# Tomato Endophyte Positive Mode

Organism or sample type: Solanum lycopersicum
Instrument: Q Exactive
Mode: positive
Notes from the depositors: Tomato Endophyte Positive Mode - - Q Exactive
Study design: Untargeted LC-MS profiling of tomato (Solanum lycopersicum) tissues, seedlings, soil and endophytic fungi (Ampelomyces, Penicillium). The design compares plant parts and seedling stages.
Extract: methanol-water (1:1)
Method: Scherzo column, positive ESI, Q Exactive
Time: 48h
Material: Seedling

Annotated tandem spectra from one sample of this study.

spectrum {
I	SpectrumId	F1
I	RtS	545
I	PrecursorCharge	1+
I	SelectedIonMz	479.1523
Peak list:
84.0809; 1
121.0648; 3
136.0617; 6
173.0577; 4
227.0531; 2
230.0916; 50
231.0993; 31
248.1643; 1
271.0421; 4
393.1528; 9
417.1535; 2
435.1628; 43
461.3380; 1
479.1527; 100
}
Peaks explained: 435.1628 C20H28NaO9+, 231.0993 C12H16NaO3+. C21H28NaO11+; most likely C21H28O11 as [M+Na]+. No structure assigned. Confidence 0.99.

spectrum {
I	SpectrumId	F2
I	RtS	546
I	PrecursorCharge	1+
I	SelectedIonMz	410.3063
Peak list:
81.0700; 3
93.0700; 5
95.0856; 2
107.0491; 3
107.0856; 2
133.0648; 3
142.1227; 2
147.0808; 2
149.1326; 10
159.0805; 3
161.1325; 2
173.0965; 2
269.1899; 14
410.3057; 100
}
Best ion formula, uncertain: C27H40NO2+. Another ion of the same compound would help confirm this. Confidence 0.57.

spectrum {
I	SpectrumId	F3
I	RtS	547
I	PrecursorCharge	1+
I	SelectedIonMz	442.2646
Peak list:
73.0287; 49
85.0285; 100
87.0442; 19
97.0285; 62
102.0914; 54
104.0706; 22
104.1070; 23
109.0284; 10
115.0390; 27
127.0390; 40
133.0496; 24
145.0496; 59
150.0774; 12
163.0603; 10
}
Peaks explained: 145.0496 C6H9O4+, 127.0390 C6H7O3+, 115.0390 C5H7O3+, 97.0285 C5H5O2+, 85.0285 C4H5O2+, 73.0287 C3H5O2+. Composition C19H40NO10+; not identified further. Class: Fatty Acyls. Confidence 1.00.

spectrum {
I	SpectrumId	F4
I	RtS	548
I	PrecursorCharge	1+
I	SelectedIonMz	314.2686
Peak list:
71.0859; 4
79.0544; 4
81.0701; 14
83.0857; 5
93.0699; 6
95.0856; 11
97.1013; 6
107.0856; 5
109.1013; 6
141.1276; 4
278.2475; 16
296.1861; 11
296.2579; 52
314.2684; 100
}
Assigned ions: 296.2579 C18H34NO2+, 278.2475 C18H32NO+, 95.0856 C7H11+, 81.0701 C6H9+. Composition C18H36NO3+; not identified further. Confidence 0.99.

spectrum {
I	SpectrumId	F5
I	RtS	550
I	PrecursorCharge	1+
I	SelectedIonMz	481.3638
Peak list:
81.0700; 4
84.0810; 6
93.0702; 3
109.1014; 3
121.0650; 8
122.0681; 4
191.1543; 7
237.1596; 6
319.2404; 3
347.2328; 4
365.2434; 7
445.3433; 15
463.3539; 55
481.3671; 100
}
Peaks explained: 463.3539 C27H47N2O4+, 445.3433 C27H45N2O3+, 365.2434 C20H33N2O4+, 121.0650 C8H9O+. Best ion formula, uncertain: C27H49N2O5+. Confidence 0.89.

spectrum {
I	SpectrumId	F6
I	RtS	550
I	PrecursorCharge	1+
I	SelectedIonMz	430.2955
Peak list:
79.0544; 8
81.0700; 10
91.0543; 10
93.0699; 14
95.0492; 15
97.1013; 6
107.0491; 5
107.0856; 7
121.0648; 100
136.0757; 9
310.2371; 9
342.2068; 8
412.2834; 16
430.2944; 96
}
Main product ions: 412.2834 C26H38NO3+, 121.0648 C8H9O+, 95.0492 C6H7O+. Composition C26H40NO4+; not identified further. Confidence 0.99.

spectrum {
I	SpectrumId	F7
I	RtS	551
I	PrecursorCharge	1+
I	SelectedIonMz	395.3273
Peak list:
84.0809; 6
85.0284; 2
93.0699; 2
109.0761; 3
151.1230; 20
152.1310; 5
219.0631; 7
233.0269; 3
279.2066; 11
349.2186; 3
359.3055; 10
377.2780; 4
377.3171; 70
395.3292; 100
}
Main product ions: 377.3171 C23H41N2O2+, 359.3055 C23H39N2O+, 279.2066 C16H27N2O2+, 151.1230 C9H15N2+, 109.0761 C6H9N2+, 84.0809 C5H10N+. C23H43N2O3+; most likely C23H42N2O3 as [M+H]+. No structure assigned. Confidence 0.72.

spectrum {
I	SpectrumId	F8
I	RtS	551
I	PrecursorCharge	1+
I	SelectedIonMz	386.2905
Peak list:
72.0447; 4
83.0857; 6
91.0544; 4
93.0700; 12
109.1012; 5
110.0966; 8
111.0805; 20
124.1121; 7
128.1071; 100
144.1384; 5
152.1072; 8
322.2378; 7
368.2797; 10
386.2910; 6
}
Main product ions: 368.2797 C21H38NO4+, 152.1072 C9H14NO+, 128.1071 C7H14NO+, 111.0805 C7H11O+, 110.0966 C7H12N+, 93.0700 C7H9+. C21H40NO5+; most likely C21H39NO5 as [M+H]+. No structure assigned. Confidence 0.89.

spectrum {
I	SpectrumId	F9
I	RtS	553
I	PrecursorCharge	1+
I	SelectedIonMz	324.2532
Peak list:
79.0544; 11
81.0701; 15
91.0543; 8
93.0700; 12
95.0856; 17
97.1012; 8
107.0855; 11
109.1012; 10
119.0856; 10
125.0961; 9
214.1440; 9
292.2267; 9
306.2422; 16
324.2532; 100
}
Main product ions: 306.2422 C19H32NO2+, 95.0856 C7H11+, 81.0701 C6H9+. Composition C19H34NO3+; not identified further. Confidence 0.99.

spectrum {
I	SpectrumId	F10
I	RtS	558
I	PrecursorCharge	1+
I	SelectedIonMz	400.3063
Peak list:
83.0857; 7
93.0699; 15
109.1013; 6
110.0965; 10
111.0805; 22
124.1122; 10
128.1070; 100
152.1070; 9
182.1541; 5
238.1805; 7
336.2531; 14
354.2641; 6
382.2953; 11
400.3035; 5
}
Assigned ions: 128.1070 C7H14NO+, 111.0805 C7H11O+, 93.0699 C7H9+. Best ion formula, uncertain: C22H42NO5+. Confidence 0.50.

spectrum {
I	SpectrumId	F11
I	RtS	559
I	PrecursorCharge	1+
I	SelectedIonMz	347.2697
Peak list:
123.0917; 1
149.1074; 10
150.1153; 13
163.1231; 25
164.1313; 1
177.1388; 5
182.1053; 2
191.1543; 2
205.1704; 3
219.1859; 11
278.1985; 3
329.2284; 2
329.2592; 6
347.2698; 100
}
Peaks explained: 329.2592 C21H33N2O+, 219.1859 C14H23N2+, 205.1704 C13H21N2+, 177.1388 C11H17N2+, 163.1231 C10H15N2+, 149.1074 C9H13N2+. Composition C21H35N2O2+; not identified further. Confidence 0.99.

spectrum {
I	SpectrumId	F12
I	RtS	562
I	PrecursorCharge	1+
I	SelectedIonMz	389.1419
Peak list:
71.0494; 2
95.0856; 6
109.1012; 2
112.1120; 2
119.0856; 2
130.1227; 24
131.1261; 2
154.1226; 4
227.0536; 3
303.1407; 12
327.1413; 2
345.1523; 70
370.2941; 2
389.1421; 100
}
Peaks explained: 345.1523 C14H26NaO8+, 303.1407 C12H24NaO7+, 227.0536 C8H12NaO6+, 95.0856 C7H11+. C15H26NaO10+; most likely C15H26O10 as [M+Na]+. No structure assigned. Confidence 0.97.

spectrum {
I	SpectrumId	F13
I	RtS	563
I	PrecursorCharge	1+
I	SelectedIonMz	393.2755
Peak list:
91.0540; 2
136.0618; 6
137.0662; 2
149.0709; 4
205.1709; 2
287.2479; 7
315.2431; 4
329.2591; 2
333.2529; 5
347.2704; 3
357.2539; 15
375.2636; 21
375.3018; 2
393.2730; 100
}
Fragments: 375.2636 C22H35N2O3+, 357.2539 C22H33N2O2+, 333.2529 C20H33N2O2+, 287.2479 C19H31N2+. Best ion formula, uncertain: C22H37N2O4+. Confidence 0.70.

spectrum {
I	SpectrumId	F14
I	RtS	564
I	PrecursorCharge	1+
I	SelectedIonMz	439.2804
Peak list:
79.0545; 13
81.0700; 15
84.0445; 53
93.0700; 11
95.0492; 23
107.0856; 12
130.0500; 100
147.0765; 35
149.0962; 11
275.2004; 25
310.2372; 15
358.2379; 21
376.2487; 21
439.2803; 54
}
C23H39N2O6+; most likely C23H38N2O6 as [M+H]+. No structure assigned. Confidence 0.79.

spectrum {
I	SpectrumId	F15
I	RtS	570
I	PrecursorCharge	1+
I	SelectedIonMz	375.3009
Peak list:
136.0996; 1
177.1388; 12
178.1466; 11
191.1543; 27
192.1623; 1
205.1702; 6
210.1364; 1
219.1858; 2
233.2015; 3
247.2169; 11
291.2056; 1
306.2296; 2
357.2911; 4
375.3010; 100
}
Main product ions: 357.2911 C23H37N2O+, 247.2169 C16H27N2+, 233.2015 C15H25N2+, 205.1702 C13H21N2+, 191.1543 C12H19N2+, 177.1388 C11H17N2+. C23H39N2O2+; most likely C23H38N2O2 as [M+H]+. No structure assigned. Confidence 0.71.

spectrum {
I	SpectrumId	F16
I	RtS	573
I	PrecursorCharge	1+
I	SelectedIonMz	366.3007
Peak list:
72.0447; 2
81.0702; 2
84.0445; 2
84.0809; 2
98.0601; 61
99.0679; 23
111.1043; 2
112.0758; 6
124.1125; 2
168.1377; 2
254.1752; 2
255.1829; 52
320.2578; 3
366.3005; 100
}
Main product ions: 112.0758 C6H10NO+, 98.0601 C5H8NO+. Best ion formula, uncertain: C22H40NO3+. Confidence 0.78.

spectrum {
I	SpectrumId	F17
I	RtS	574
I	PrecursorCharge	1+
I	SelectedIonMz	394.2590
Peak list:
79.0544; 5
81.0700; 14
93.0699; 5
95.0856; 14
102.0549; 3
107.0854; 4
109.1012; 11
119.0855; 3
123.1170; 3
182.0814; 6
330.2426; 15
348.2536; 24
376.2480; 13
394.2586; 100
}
Peaks explained: 348.2536 C21H34NO3+, 330.2426 C21H32NO2+. Composition C22H36NO5+; not identified further. Confidence 0.99.

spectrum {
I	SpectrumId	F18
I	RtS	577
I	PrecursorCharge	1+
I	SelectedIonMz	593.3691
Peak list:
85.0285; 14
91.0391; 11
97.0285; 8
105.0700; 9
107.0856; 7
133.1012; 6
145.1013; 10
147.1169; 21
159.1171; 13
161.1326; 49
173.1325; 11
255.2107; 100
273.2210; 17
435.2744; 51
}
Main product ions: 435.2744 C25H39O6+, 273.2210 C19H29O+, 255.2107 C19H27+, 161.1326 C12H17+, 147.1169 C11H15+, 85.0285 C4H5O2+. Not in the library, but it fragments like Timosaponin a1 (CC1CCC2(OC1)OC1CC3C4CCC5CC(OC6OC(CO)C(O)C(O)C6O)CCC5(C)C4CCC3(C)C1C2C) offset by +13.9793 = +O -H2. Ion C33H53O9+, neutral C33H52O9. Likely change: CH2 oxidized to a carbonyl. The link is tentative.

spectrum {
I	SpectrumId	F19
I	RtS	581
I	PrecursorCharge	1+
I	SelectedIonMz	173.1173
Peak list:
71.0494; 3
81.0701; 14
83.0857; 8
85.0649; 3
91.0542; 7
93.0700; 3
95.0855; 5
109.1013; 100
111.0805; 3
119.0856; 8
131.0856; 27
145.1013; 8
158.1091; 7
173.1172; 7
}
Fragments: 109.1013 C8H13+, 83.0857 C6H11+, 81.0701 C6H9+. C9H17O3+; most likely C9H16O3 as [M+H]+. No structure assigned. Confidence 0.95.
Candidates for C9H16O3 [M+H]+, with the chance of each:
  FA 9:1+1O, O=CCCCCCCCC(=O)O 0.08
  8-oxo-nonanoic acid, CC(=O)CCCCCCC(=O)O 0.03
  other 0.89

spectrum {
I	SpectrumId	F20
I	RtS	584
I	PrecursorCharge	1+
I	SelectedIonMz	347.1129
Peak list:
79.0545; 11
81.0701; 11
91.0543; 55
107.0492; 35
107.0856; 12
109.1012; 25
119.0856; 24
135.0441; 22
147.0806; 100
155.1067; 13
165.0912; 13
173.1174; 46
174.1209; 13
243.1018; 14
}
Best ion formula, uncertain: C18H19O7+. Confidence 0.54.

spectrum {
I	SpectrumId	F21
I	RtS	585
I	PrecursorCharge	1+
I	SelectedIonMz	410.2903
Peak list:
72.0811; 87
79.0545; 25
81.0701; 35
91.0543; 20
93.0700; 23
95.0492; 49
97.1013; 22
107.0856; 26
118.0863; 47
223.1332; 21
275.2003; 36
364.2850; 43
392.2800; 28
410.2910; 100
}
Peaks explained: 364.2850 C22H38NO3+, 275.2003 C18H27O2+, 118.0863 C5H12NO2+, 95.0492 C6H7O+, 81.0701 C6H9+, 72.0811 C4H10N+. C23H40NO5+; most likely C23H39NO5 as [M+H]+. No structure assigned. Confidence 0.77.

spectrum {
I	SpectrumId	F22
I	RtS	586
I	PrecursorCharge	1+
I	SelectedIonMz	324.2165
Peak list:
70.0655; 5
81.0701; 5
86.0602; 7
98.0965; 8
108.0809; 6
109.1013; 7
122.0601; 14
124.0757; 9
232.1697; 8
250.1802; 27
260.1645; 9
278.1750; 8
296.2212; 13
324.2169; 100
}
Best ion formula, uncertain: C18H30NO4+. Confidence 0.74.

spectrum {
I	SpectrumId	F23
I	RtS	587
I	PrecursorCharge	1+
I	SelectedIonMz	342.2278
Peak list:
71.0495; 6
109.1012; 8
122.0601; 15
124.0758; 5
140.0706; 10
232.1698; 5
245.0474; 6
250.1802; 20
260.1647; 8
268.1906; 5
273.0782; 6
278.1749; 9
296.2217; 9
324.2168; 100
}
Fragment formulas: 324.2168 C18H30NO4+, 296.2217 C17H30NO3+, 278.1749 C16H24NO3+, 250.1802 C15H24NO2+, 140.0706 C7H10NO2+, 122.0601 C7H8NO+. Composition C18H32NO5+; not identified further. Confidence 0.99.

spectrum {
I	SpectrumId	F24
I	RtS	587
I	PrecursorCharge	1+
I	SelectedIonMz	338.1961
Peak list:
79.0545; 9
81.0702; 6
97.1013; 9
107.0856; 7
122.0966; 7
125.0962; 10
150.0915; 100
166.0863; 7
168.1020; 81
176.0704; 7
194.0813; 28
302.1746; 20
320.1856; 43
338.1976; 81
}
Assigned ions: 320.1856 C18H26NO4+, 194.0813 C10H12NO3+, 168.1020 C9H14NO2+, 150.0915 C9H12NO+. Composition C18H28NO5+; not identified further. Confidence 1.00.

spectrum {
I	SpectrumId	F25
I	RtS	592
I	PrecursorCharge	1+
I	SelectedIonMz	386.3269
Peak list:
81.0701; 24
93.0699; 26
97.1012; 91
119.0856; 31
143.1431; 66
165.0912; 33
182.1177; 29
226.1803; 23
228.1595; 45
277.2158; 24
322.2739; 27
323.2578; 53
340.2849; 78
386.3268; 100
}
Main product ions: 340.2849 C20H38NO3+, 143.1431 C9H19O+, 97.1012 C7H13+. Composition C22H44NO4+; not identified further. Confidence 0.90.

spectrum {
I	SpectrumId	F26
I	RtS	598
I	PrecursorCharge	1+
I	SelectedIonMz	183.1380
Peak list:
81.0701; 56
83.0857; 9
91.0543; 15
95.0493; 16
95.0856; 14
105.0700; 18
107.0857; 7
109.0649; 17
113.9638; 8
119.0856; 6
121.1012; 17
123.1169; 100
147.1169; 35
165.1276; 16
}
Assigned ions: 147.1169 C11H15+, 123.1169 C9H15+, 105.0700 C8H9+, 81.0701 C6H9+. Level 3: related to the [M+H-H2O]+ ion of 3-hydroxy-4-decenoic acid, CCCCCC=CC(O)CC(=O)O, with +CH2 (+14.0157 Da). That gives C11H19O2+. Reads as one more CH2 (methylated form or homolog). The scaffold is a hypothesis.

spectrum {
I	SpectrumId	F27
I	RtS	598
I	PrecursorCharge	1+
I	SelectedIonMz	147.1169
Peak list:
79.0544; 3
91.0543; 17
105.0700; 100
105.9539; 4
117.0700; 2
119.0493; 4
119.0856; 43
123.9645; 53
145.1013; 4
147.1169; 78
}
Peaks explained: 119.0856 C9H11+, 105.0700 C8H9+, 91.0543 C7H7+. Composition C11H15+; not identified further. Confidence 1.00.

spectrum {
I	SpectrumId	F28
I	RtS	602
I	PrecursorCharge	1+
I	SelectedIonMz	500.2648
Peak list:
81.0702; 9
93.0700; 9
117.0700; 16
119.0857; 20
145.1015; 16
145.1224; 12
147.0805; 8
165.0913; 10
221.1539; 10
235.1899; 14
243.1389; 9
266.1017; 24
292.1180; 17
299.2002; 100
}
Main product ions: 299.2002 C20H27O2+, 292.1180 C15H18NO5+, 266.1017 C13H16NO5+, 119.0857 C9H11+. Composition C28H38NO7+; not identified further. Confidence 0.94.

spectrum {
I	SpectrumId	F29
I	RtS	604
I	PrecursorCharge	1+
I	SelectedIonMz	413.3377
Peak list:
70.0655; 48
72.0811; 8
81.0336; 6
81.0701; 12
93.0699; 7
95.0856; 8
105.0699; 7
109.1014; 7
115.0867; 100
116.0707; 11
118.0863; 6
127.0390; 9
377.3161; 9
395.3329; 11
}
Peaks explained: 115.0867 C5H11N2O+, 70.0655 C4H8N+. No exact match. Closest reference: FA 17:1 amide of ornithine ([M+H]+ 383.3268), shifted by +30.0106 (+CH2O). So [M+H]+ of C23H44N2O4. Treat the relationship as a lead only.

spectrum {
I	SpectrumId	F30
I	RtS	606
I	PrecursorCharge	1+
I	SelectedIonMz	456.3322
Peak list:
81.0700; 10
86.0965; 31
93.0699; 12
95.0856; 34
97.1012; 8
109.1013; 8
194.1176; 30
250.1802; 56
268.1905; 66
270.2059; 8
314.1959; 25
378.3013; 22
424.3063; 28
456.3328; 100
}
Fragment formulas: 268.1905 C15H26NO3+, 250.1802 C15H24NO2+. Composition C25H46NO6+; not identified further. Confidence 0.96.
